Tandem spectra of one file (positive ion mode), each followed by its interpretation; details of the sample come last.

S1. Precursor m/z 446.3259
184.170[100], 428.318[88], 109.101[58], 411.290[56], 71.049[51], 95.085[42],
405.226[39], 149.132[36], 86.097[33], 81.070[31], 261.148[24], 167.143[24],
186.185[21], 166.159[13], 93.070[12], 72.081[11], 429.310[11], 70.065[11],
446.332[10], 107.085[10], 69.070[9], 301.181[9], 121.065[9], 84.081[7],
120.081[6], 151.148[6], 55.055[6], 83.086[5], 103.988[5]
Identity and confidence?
Composition C27H44NO4+; not identified further. Confidence 0.97. Retention time: 188 s.
Peak assignments: m/z 411.290 C27H39O3+ | m/z 301.181 C19H25O3+ | m/z 261.148 C16H21O3+ | m/z 186.185 C11H24NO+ | m/z 184.170 C11H22NO+ | m/z 167.143 C11H19O+ | m/z 166.159 C11H20N+ | m/z 151.148 C11H19+ | m/z 149.132 C11H17+ | m/z 121.065 C8H9O+ | m/z 120.081 C8H10N+ | m/z 109.101 C8H13+ | m/z 107.085 C8H11+ | m/z 95.085 C7H11+ | m/z 93.070 C7H9+ | m/z 86.097 C5H12N+ | m/z 84.081 C5H10N+ | m/z 83.086 C6H11+ | m/z 81.070 C6H9+ | m/z 72.081 C4H10N+ | m/z 71.049 C4H7O+ | m/z 70.065 C4H8N+ | m/z 69.070 C5H9+ | m/z 55.055 C4H7+

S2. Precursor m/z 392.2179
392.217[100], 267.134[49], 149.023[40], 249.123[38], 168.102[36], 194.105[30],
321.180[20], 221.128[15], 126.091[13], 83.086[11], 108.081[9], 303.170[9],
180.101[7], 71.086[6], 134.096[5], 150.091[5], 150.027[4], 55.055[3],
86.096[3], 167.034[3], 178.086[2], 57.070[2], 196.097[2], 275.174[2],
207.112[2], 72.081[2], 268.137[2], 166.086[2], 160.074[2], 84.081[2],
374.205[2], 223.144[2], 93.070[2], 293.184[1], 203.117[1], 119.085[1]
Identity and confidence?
Ion formula probably C20H30N3O5+. Confidence 0.54. Retention time: 189 s.
Peak assignments: m/z 392.217 C20H30N3O5+ (precursor) | m/z 321.180 C17H25N2O4+ | m/z 303.170 C17H23N2O3+ | m/z 267.134 C13H19N2O4+ | m/z 249.123 C13H17N2O3+ | m/z 221.128 C12H17N2O2+ | m/z 207.112 C11H15N2O2+ | m/z 196.097 C10H14NO3+ | m/z 194.105 C10H14N2O2+• | m/z 180.101 C10H14NO2+ | m/z 178.086 C10H12NO2+ | m/z 168.102 C9H14NO2+ | m/z 167.034 C8H7O4+ | m/z 150.091 C9H12NO+ | m/z 149.023 C8H5O3+ | m/z 134.096 C9H12N+ | m/z 126.091 C7H12NO+ | m/z 108.081 C7H10N+ | m/z 86.096 C5H12N+ | m/z 83.086 C6H11+ | m/z 72.081 C4H10N+ | m/z 71.086 C5H11+ | m/z 57.070 C4H9+ | m/z 55.055 C4H7+

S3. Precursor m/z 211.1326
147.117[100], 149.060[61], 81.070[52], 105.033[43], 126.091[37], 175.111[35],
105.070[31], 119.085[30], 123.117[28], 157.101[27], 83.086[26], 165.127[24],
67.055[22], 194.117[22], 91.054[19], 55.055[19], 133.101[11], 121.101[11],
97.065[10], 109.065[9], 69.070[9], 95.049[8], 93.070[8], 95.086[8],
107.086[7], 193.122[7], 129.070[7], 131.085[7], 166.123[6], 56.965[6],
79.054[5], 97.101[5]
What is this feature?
Composition C12H19O3+; not identified further. Confidence 1.00. Retention time: 202 s.
Peak assignments: m/z 193.122 C12H17O2+ | m/z 175.111 C12H15O+ | m/z 165.127 C11H17O+ | m/z 157.101 C12H13+ | m/z 149.060 C9H9O2+ | m/z 147.117 C11H15+ | m/z 133.101 C10H13+ | m/z 131.085 C10H11+ | m/z 129.070 C10H9+ | m/z 123.117 C9H15+ | m/z 121.101 C9H13+ | m/z 119.085 C9H11+ | m/z 109.065 C7H9O+ | m/z 107.086 C8H11+ | m/z 105.070 C8H9+ | m/z 105.033 C7H5O+ | m/z 97.101 C7H13+ | m/z 97.065 C6H9O+ | m/z 95.086 C7H11+ | m/z 95.049 C6H7O+ | m/z 93.070 C7H9+ | m/z 91.054 C7H7+ | m/z 83.086 C6H11+ | m/z 81.070 C6H9+ | m/z 79.054 C6H7+ | m/z 69.070 C5H9+ | m/z 67.055 C5H7+ | m/z 55.055 C4H7+

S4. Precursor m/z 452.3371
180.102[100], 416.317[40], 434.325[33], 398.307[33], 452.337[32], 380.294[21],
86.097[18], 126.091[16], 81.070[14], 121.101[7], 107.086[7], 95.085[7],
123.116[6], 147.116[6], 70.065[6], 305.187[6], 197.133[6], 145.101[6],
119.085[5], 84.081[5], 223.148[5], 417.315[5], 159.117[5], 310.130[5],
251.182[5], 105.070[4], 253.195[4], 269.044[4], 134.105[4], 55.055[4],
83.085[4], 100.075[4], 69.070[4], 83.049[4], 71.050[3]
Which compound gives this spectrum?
Ion C26H46NO5+, likely [M+H]+ of C26H45NO5; structure open. Confidence 0.72. Retention time: 200 s.
Peak assignments: m/z 452.337 C26H46NO5+ (precursor) | m/z 434.325 C26H44NO4+ | m/z 416.317 C26H42NO3+ | m/z 398.307 C26H40NO2+ | m/z 380.294 C26H38NO+ | m/z 223.148 C17H19+ | m/z 197.133 C15H17+ | m/z 180.102 C10H14NO2+ | m/z 159.117 C12H15+ | m/z 147.116 C11H15+ | m/z 145.101 C11H13+ | m/z 126.091 C7H12NO+ | m/z 123.116 C9H15+ | m/z 121.101 C9H13+ | m/z 119.085 C9H11+ | m/z 107.086 C8H11+ | m/z 105.070 C8H9+ | m/z 95.085 C7H11+ | m/z 86.097 C5H12N+ | m/z 84.081 C5H10N+ | m/z 81.070 C6H9+ | m/z 70.065 C4H8N+

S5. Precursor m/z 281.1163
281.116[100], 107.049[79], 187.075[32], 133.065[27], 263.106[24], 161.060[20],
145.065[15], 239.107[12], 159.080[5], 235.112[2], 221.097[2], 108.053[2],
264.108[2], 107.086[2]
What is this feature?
Composition C18H17O3+; not identified further. Confidence 1.00. Retention time: 196 s.
Peak assignments: m/z 281.116 C18H17O3+ (precursor) | m/z 263.106 C18H15O2+ | m/z 239.107 C16H15O2+ | m/z 187.075 C12H11O2+ | m/z 161.060 C10H9O2+ | m/z 159.080 C11H11O+ | m/z 145.065 C10H9O+ | m/z 133.065 C9H9O+ | m/z 107.049 C7H7O+

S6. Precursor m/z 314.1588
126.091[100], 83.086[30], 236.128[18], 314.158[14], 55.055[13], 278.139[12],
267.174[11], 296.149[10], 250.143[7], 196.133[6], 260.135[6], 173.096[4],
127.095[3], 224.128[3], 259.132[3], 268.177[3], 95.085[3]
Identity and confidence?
Composition C15H24NO6+; not identified further. Class: Carboxylic acids and derivatives. Confidence 0.97. Retention time: 197 s.
Peak assignments: m/z 314.158 C15H24NO6+ (precursor) | m/z 296.149 C15H22NO5+ | m/z 278.139 C15H20NO4+ | m/z 250.143 C14H20NO3+ | m/z 236.128 C13H18NO3+ | m/z 196.133 C11H18NO2+ | m/z 173.096 C12H13O+ | m/z 126.091 C7H12NO+ | m/z 83.086 C6H11+ | m/z 55.055 C4H7+

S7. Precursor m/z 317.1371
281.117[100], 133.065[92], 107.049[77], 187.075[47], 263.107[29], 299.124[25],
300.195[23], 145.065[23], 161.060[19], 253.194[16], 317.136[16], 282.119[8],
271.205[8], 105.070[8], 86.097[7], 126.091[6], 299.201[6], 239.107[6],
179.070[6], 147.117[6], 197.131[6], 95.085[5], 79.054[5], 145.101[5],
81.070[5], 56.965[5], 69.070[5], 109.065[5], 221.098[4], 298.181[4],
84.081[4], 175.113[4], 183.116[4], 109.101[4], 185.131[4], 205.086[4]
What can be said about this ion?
Ion C18H21O5+, likely [M+H]+ of C18H20O5; structure open. Confidence 0.94. Retention time: 196 s.
Peak assignments: m/z 317.136 C18H21O5+ (precursor) | m/z 281.117 C18H17O3+ | m/z 263.107 C18H15O2+ | m/z 239.107 C16H15O2+ | m/z 205.086 C12H13O3+ | m/z 187.075 C12H11O2+ | m/z 183.116 C14H15+ | m/z 179.070 C10H11O3+ | m/z 161.060 C10H9O2+ | m/z 147.117 C11H15+ | m/z 145.101 C11H13+ | m/z 145.065 C10H9O+ | m/z 133.065 C9H9O+ | m/z 109.101 C8H13+ | m/z 109.065 C7H9O+ | m/z 107.049 C7H7O+ | m/z 105.070 C8H9+ | m/z 95.085 C7H11+ | m/z 81.070 C6H9+ | m/z 79.054 C6H7+ | m/z 69.070 C5H9+

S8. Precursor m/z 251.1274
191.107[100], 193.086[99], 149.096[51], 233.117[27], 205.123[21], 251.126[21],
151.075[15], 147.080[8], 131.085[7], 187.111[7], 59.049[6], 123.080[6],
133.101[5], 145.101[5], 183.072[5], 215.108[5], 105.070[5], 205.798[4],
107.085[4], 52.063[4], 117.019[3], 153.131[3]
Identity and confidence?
Ion C14H19O4+, likely [M+H]+ of C14H18O4; structure open. Confidence 0.93. Retention time: 195 s.
Peak assignments: m/z 251.126 C14H19O4+ (precursor) | m/z 233.117 C14H17O3+ | m/z 205.123 C13H17O2+ | m/z 193.086 C11H13O3+ | m/z 191.107 C12H15O2+ | m/z 187.111 C13H15O+ | m/z 151.075 C9H11O2+ | m/z 149.096 C10H13O+ | m/z 147.080 C10H11O+ | m/z 145.101 C11H13+ | m/z 133.101 C10H13+ | m/z 131.085 C10H11+ | m/z 123.080 C8H11O+ | m/z 107.085 C8H11+ | m/z 105.070 C8H9+ | m/z 59.049 C3H7O+

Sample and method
Species: Rattus norvegicus
Mass spectrometer: maXis
Sample: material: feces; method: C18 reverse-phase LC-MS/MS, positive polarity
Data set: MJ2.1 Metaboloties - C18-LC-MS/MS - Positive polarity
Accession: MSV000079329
